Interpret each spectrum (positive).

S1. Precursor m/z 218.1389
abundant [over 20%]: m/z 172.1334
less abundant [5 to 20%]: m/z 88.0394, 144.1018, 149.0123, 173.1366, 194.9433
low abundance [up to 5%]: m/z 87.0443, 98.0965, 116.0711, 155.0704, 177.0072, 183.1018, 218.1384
The ion is C10H20NO4+. RT = 63 s.
Fragment ions: 218.1384: precursor; 183.1018: C10H15O3+ (loss of H2O + NH3); 172.1334: C9H18NO2+ (loss of CH2O2); 155.0704: C8H11O3+ (loss of C2H9NO); 144.1018: C7H14NO2+ (loss of C3H6O2); 116.0711: C5H10NO2+ (loss of C5H10O2); 98.0965: C6H12N+ (loss of C4H8O4); 88.0394: C3H6NO2+ (loss of C7H14O2); 87.0443: C4H7O2+ (loss of C6H13NO2)

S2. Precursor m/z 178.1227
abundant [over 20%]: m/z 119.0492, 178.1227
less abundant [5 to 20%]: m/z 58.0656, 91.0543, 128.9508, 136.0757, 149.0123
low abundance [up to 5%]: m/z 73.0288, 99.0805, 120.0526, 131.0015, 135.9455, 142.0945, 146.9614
The ion is C11H16NO+. RT = 68 s.
Fragment ions: 178.1227: precursor; 136.0757: C8H10NO+ (loss of C3H6); 119.0492: C8H7O+ (loss of C3H9N); 99.0805: C6H11O+ (loss of C5H5N); 91.0543: C7H7+ (loss of C4H9NO); 58.0656: C3H8N+ (loss of C8H8O)
Ranked candidates: Deterenol, CC(C)NCC(O)c1ccc(O)cc1 as [M+H-H2O]+, p=0.16; trimethyl(phenacyl)azanium, C[N+](C)(C)CC(=O)c1ccccc1 as [M]+, p=0.09; not listed, p=0.75

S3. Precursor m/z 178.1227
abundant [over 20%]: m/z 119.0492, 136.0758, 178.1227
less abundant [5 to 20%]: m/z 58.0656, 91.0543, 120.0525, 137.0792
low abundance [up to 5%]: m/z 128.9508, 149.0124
The ion is C11H16NO+. RT = 79 s.
Fragment ions: 178.1227: precursor; 136.0758: C8H10NO+ (loss of C3H6); 119.0492: C8H7O+ (loss of C3H9N); 91.0543: C7H7+ (loss of C4H9NO); 58.0656: C3H8N+ (loss of C8H8O)
Ranked candidates: Deterenol, CC(C)NCC(O)c1ccc(O)cc1 as [M+H-H2O]+, p=0.16; trimethyl(phenacyl)azanium, C[N+](C)(C)CC(=O)c1ccccc1 as [M]+, p=0.09; not listed, p=0.75

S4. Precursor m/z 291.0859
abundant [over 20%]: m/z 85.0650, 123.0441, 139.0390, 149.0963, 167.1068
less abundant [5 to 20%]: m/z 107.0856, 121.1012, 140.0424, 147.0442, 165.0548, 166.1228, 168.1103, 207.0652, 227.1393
[M+H]+ of C15H14O6. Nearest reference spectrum epicatechin, Oc1cc(O)c2c(c1)OC(c1ccc(O)c(O)c1)C(O)C2; the fit is partial, so an isomer is as likely. Alternative with the same formula: 3`,4,4`,5,7-Pentahydroxyflavan (Oc1cc(O)c2c(c1)OC(c1ccc(O)c(O)c1)CC2O). RT = 86 s.
Fragment ions: 207.0652: C11H11O4+ (loss of C4H4O2); 165.0548: C9H9O3+ (loss of C6H6O3); 147.0442: C9H7O2+ (loss of C6H8O4); 139.0390: C7H7O3+ (loss of C8H8O3); 123.0441: C7H7O2+ (loss of C8H8O4)

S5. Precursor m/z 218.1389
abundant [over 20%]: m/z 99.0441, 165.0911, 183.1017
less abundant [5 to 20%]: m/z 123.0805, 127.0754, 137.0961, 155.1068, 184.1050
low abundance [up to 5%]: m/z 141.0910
Ion C10H20NO4+, likely [M+NH4]+ of C10H16O4; structure open. RT = 87 s.
Fragment ions: 183.1017: C10H15O3+ (loss of H2O + NH3); 165.0911: C10H13O2+ (loss of 2 H2O + NH3); 155.1068: C9H15O2+ (loss of CH5NO2); 141.0910: C8H13O2+ (loss of C2H7NO2); 137.0961: C9H13O+ (loss of CH7NO3); 127.0754: C7H11O2+ (loss of C3H9NO2); 123.0805: C8H11O+ (loss of C2H9NO3); 99.0441: C5H7O2+ (loss of C5H13NO2)
Ranked candidates for C10H16O4 [M+NH4]+: 6,9-dioxo-decanoic acid, CC(=O)CCC(=O)CCCCC(=O)O, p=0.18; not listed, p=0.82

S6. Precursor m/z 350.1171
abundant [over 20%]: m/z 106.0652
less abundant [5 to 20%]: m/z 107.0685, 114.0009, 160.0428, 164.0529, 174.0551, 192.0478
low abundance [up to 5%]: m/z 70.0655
[M+H]+ of Ampicillin (C16H19N3O4S); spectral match. CC1(C)SC2C(NC(=O)C(N)c3ccccc3)C(=O)N2C1C(=O)O. RT = 90 s.
Fragment ions: 192.0478: C10H10NOS+ (loss of C6H10N2O3); 174.0551: C10H8NO2+ (loss of C6H12N2O2S); 164.0529: C9H10NS+ (loss of C7H10N2O4); 160.0428: C6H10NO2S+ (loss of C10H10N2O2); 114.0009: C4H4NOS+; 106.0652: C7H8N+ (piece *C(N)c1ccccc1); 70.0655: C4H8N+

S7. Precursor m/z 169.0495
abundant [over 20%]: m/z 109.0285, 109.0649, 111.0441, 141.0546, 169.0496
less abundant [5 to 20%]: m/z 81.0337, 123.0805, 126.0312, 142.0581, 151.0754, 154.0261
Ion C8H9O4+, likely [M+H]+ of C8H8O4; structure open. RT = 93 s.
Fragment ions: 169.0496: precursor; 141.0546: C7H9O3+ (loss of CO); 126.0312: C6H6O3+•; 111.0441: C6H7O2+ (loss of C2H2O2); 109.0285: C6H5O2+ (loss of C2H4O2); 81.0337: C5H5O+ (loss of C3H4O3)
Ranked candidates for C8H8O4 [M+H]+: 2,6-Dimethoxyquinone, COC1=CC(=O)C=C(OC)C1=O, p=0.18; 2,5-Dimethoxy-1,4-benzoquinone, COC1=CC(=O)C(OC)=CC1=O, p=0.14; 4,5-dimethoxycyclohexa-3,5-diene-1,2-dione, COC1=CC(=O)C(=O)C=C1OC, p=0.05; 3,5-dimethoxycyclohexa-3,5-diene-1,2-dione, COC1=CC(=O)C(=O)C(OC)=C1, p=0.04; not listed, p=0.59

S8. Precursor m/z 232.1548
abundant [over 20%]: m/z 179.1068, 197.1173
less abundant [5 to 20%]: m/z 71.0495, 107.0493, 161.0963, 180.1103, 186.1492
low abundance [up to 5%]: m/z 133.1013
Ion C11H22NO4+, likely [M+NH4]+ of C11H18O4; structure open. RT = 94 s.
Fragment ions: 197.1173: C11H17O3+ (loss of H2O + NH3); 186.1492: C10H20NO2+ (loss of CH2O2); 179.1068: C11H15O2+ (loss of 2 H2O + NH3); 161.0963: C11H13O+ (loss of H9NO3); 133.1013: C10H13+ (loss of CH9NO4); 107.0493: C7H7O+ (loss of C4H15NO3); 71.0495: C4H7O+ (loss of C7H15NO3)

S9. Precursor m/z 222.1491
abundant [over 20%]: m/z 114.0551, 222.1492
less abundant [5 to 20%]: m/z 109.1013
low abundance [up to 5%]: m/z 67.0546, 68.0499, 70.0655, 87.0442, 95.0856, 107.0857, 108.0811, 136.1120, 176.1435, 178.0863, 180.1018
The ion is C13H20NO2+. RT = 99 s.
Fragment ions: 222.1492: precursor; 180.1018: C10H14NO2+ (loss of C3H6); 178.0863: C10H12NO2+ (loss of C3H8); 176.1435: C12H18N+ (loss of CH2O2); 136.1120: C9H14N+ (loss of C4H6O2); 114.0551: C5H8NO2+ (loss of C8H12); 109.1013: C8H13+ (loss of C5H7NO2); 108.0811: C7H10N+ (loss of C6H10O2); 107.0857: C8H11+ (loss of C5H9NO2); 95.0856: C7H11+ (loss of C6H9NO2); 87.0442: C4H7O2+ (loss of C9H13N); 70.0655: C4H8N+ (loss of C9H12O2); 68.0499: C4H6N+ (loss of C9H14O2); 67.0546: C5H7+ (loss of C8H13NO2)

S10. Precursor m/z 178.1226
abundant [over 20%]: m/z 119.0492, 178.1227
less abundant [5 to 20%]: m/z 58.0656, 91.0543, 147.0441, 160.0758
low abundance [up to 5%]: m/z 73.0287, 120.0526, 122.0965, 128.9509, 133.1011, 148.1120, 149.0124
The ion is C11H16NO+. RT = 100 s.
Fragment ions: 178.1227: precursor; 148.1120: C10H14N+ (loss of CH2O); 133.1011: C10H13+ (loss of CH3NO); 122.0965: C8H12N+ (loss of C3H4O); 119.0492: C8H7O+ (loss of C3H9N); 91.0543: C7H7+ (loss of C4H9NO); 58.0656: C3H8N+ (loss of C8H8O)
Ranked candidates for C11H16NO [M]+: (2-formylphenyl)methyl-trimethylazanium, C[N+](C)(C)Cc1ccccc1C=O, p=0.16; trimethyl(phenacyl)azanium, C[N+](C)(C)CC(=O)c1ccccc1, p=0.09; (3-formylphenyl)methyl-trimethylazanium, C[N+](C)(C)Cc1cccc(C=O)c1, p=0.06; not listed, p=0.69

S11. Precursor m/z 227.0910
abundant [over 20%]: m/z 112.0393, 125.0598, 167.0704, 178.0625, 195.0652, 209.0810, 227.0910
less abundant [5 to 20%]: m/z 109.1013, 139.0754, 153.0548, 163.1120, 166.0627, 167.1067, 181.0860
The ion is C11H15O5+. RT = 102 s.
Fragment ions: 227.0910: precursor; 209.0810: C11H13O4+ (loss of H2O); 195.0652: C10H11O4+ (loss of CH4O); 181.0860: C10H13O3+ (loss of CH2O2); 178.0625: C10H10O3+•; 167.0704: C9H11O3+ (loss of C2H4O2); 166.0627: C9H10O3+•; 153.0548: C8H9O3+ (loss of C3H6O2); 139.0754: C8H11O2+ (loss of C3H4O3); 125.0598: C7H9O2+ (loss of C4H6O3); 109.1013: C8H13+ (loss of C3H2O5)

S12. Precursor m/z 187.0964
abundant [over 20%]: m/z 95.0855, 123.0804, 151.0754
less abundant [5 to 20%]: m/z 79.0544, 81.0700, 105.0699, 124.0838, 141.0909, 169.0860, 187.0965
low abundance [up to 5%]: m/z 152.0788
The ion is C9H15O4+. RT = 105 s.
Fragment ions: 187.0965: precursor; 169.0860: C9H13O3+ (loss of H2O); 151.0754: C9H11O2+ (loss of 2 H2O); 141.0909: C8H13O2+ (loss of CH2O2); 123.0804: C8H11O+ (loss of CH2O2 + H2O); 105.0699: C8H9+ (loss of CH6O4); 95.0855: C7H11+ (loss of C2H4O4); 81.0700: C6H9+ (loss of C3H6O4); 79.0544: C6H7+ (loss of C3H8O4)

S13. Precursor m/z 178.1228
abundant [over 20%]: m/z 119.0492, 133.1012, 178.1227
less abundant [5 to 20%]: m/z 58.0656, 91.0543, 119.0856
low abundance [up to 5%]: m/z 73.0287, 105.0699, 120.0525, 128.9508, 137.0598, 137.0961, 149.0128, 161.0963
The ion is C11H16NO+. RT = 110 s.
Fragment ions: 178.1227: precursor; 161.0963: C11H13O+ (loss of NH3); 137.0961: C9H13O+ (loss of C2H3N); 133.1012: C10H13+ (loss of CH3NO); 119.0856: C9H11+ (loss of C2H5NO); 119.0492: C8H7O+ (loss of C3H9N); 105.0699: C8H9+ (loss of C3H7NO); 91.0543: C7H7+ (loss of C4H9NO); 58.0656: C3H8N+ (loss of C8H8O)
Ranked candidates for C11H16NO [M]+: (3-formylphenyl)methyl-trimethylazanium, C[N+](C)(C)Cc1cccc(C=O)c1, p=0.08; (2-formylphenyl)methyl-trimethylazanium, C[N+](C)(C)Cc1ccccc1C=O, p=0.05; not listed, p=0.87

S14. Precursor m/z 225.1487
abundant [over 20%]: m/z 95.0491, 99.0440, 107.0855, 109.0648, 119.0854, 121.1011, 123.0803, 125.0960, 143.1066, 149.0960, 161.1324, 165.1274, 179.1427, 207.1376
The ion is C13H21O3+. RT = 112 s.
Fragment ions: 207.1376: C13H19O2+ (loss of H2O); 179.1427: C12H19O+ (loss of CH2O2); 165.1274: C11H17O+ (loss of C2H4O2); 161.1324: C12H17+ (loss of CH2O2 + H2O); 149.0960: C10H13O+ (loss of C3H8O2); 143.1066: C8H15O2+ (loss of C5H6O); 125.0960: C8H13O+ (loss of C5H8O2); 123.0803: C8H11O+ (loss of C5H10O2); 121.1011: C9H13+ (loss of C4H8O3); 119.0854: C9H11+ (loss of C4H10O3); 109.0648: C7H9O+ (loss of C6H12O2); 107.0855: C8H11+ (loss of C5H10O3); 99.0440: C5H7O2+ (loss of C8H14O); 95.0491: C6H7O+ (loss of C7H14O2)

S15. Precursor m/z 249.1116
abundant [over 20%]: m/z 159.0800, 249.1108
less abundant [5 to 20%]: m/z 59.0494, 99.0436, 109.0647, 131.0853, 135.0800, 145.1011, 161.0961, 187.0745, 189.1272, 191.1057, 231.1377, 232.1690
The ion is C14H17O4+. RT = 131 s.
Fragment ions: 249.1108: precursor; 191.1057: C12H15O2+ (loss of C2H2O2); 187.0745: C12H11O2+ (loss of C2H6O2); 161.0961: C11H13O+ (loss of C3H4O3); 159.0800: C11H11O+ (loss of C3H6O3); 145.1011: C11H13+ (loss of C3H4O4); 135.0800: C9H11O+ (loss of C5H6O3); 131.0853: C10H11+ (loss of C4H6O4); 109.0647: C7H9O+ (loss of C7H8O3); 99.0436: C5H7O2+ (loss of C9H10O2); 59.0494: C3H7O+ (loss of C11H10O3)

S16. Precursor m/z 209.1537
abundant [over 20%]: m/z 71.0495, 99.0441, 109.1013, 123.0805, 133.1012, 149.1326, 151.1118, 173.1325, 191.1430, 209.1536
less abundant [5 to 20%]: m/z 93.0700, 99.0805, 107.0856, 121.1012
The ion is C13H21O2+. RT = 132 s.
Fragment ions: 209.1536: precursor; 191.1430: C13H19O+ (loss of H2O); 173.1325: C13H17+ (loss of 2 H2O); 151.1118: C10H15O+ (loss of C3H6O); 149.1326: C11H17+ (loss of C2H4O2); 133.1012: C10H13+ (loss of C3H8O2); 123.0805: C8H11O+ (loss of C5H10O); 121.1012: C9H13+ (loss of C4H8O2); 109.1013: C8H13+ (loss of C5H8O2); 107.0856: C8H11+ (loss of C5H10O2); 99.0805: C6H11O+ (loss of C7H10O); 99.0441: C5H7O2+ (loss of C8H14); 93.0700: C7H9+ (loss of C6H12O2); 71.0495: C4H7O+ (loss of C9H14O)

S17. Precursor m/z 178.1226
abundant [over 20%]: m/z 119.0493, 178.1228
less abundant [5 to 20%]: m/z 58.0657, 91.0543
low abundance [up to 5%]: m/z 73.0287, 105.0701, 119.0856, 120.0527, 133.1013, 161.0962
The ion is C11H16NO+. RT = 134 s.
Fragment ions: 178.1228: precursor; 161.0962: C11H13O+ (loss of NH3); 133.1013: C10H13+ (loss of CH3NO); 119.0856: C9H11+ (loss of C2H5NO); 119.0493: C8H7O+ (loss of C3H9N); 105.0701: C8H9+ (loss of C3H7NO); 91.0543: C7H7+ (loss of C4H9NO); 58.0657: C3H8N+ (loss of C8H8O)
Ranked candidates for C11H16NO [M]+: (2-formylphenyl)methyl-trimethylazanium, C[N+](C)(C)Cc1ccccc1C=O, p=0.16; trimethyl(phenacyl)azanium, C[N+](C)(C)CC(=O)c1ccccc1, p=0.09; (3-formylphenyl)methyl-trimethylazanium, C[N+](C)(C)Cc1cccc(C=O)c1, p=0.06; not listed, p=0.69

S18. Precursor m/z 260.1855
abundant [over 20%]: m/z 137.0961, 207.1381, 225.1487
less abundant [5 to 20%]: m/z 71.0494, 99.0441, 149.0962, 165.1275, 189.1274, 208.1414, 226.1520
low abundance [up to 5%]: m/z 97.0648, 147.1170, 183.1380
Ion C13H26NO4+, likely [M+NH4]+ of C13H22O4; structure open. RT = 139 s.
Fragment ions: 225.1487: C13H21O3+ (loss of H2O + NH3); 207.1381: C13H19O2+ (loss of 2 H2O + NH3); 189.1274: C13H17O+ (loss of H9NO3); 183.1380: C11H19O2+ (loss of C2H7NO2); 165.1275: C11H17O+ (loss of C2H9NO3); 149.0962: C10H13O+ (loss of C3H13NO3); 147.1170: C11H15+ (loss of C2H11NO4); 137.0961: C9H13O+ (loss of C4H13NO3); 99.0441: C5H7O2+ (loss of C8H19NO2); 97.0648: C6H9O+ (loss of C7H17NO3); 71.0494: C4H7O+ (loss of C9H19NO3)

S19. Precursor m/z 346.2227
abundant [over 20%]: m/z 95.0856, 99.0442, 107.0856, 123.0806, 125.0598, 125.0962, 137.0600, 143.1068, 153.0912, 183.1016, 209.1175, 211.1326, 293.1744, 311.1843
Ion C17H32NO6+, likely [M+NH4]+ of C17H28O6; structure open. RT = 141 s.
Fragment ions: 311.1843: C17H27O5+ (loss of H2O + NH3); 293.1744: C17H25O4+ (loss of 2 H2O + NH3); 211.1326: C12H19O3+ (loss of C5H13NO3); 183.1016: C10H15O3+ (loss of C7H17NO3); 153.0912: C9H13O2+ (loss of C8H19NO4); 143.1068: C8H15O2+; 137.0600: C8H9O2+; 125.0962: C8H13O+; 125.0598: C7H9O2+; 123.0806: C8H11O+; 107.0856: C8H11+; 99.0442: C5H7O2+; 95.0856: C7H11+

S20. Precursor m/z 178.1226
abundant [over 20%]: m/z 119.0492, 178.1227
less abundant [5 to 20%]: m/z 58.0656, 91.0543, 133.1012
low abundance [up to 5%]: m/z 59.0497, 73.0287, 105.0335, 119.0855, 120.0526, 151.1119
The ion is C11H16NO+. RT = 146 s.
Fragment ions: 178.1227: precursor; 151.1119: C10H15O+ (loss of HCN); 133.1012: C10H13+ (loss of CH3NO); 119.0855: C9H11+ (loss of C2H5NO); 119.0492: C8H7O+ (loss of C3H9N); 105.0335: C7H5O+ (loss of C4H11N); 91.0543: C7H7+ (loss of C4H9NO); 59.0497: C3H7O+ (loss of C8H9N); 58.0656: C3H8N+ (loss of C8H8O)
Ranked candidates for C11H16NO [M]+: (2-formylphenyl)methyl-trimethylazanium, C[N+](C)(C)Cc1ccccc1C=O, p=0.16; trimethyl(phenacyl)azanium, C[N+](C)(C)CC(=O)c1ccccc1, p=0.09; (3-formylphenyl)methyl-trimethylazanium, C[N+](C)(C)Cc1cccc(C=O)c1, p=0.06; not listed, p=0.69

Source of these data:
Sample origin: Homo sapiens
Mass spectrometer: Q Exactive
Study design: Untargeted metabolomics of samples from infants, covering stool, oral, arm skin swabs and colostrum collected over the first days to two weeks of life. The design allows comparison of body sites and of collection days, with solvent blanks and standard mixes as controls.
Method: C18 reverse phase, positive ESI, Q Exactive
Material: feces
Time: day 2
Extract: ethanol-water (9:1)
Repository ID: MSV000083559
